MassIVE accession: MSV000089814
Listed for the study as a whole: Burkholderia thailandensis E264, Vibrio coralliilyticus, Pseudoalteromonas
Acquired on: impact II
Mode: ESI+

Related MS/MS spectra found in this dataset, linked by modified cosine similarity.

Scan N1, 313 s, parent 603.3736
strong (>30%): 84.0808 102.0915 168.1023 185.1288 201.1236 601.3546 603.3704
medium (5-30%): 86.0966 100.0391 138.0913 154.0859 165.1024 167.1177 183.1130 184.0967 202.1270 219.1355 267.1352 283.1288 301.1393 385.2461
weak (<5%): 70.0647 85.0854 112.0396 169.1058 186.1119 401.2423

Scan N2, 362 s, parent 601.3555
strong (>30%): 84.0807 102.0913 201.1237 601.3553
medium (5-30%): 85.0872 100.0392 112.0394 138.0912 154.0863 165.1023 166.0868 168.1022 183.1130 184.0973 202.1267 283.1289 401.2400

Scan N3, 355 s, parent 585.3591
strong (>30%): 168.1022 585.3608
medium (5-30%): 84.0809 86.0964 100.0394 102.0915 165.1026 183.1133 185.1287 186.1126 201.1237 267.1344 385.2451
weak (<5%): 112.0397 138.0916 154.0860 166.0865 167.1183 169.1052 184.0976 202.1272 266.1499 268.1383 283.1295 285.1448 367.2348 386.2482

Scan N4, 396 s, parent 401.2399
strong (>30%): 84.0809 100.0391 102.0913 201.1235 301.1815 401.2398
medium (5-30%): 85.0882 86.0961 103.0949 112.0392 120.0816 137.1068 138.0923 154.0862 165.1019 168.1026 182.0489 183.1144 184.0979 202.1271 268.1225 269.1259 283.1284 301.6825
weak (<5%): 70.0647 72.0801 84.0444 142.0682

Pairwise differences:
N1 vs N2: delta m/z 2.0181, +H2
N2 vs N4: delta m/z 200.1156, +C9H16N2O3
N2 vs N3: delta m/z 15.9964, +O

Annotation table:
N2: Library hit: deferrioxamine E; C27H48N6O9; [M+H]+; O=C1CCC(=O)N(O)CCCCCNC(=O)CCC(=O)N(O)CCCCCNC(=O)CCC(=O)N(O)CCCCCN1.
N1: Level 3: related to the [M+H]+ ion of deferrioxamine E, O=C1CCC(=O)N(O)CCCCCNC(=O)CCC(=O)N(O)CCCCCNC(=O)CCC(=O)N(O)CCCCCN1, with +H2 (+2.0157 Da). So [M+H]+ of C27H50N6O9. The link is tentative.
N4: Composition C18H33N4O6+; not identified further.
N3: Likely formula C27H48N6O8 ([M+H]+, ion C27H49N6O8+). Class: Macrolactams.
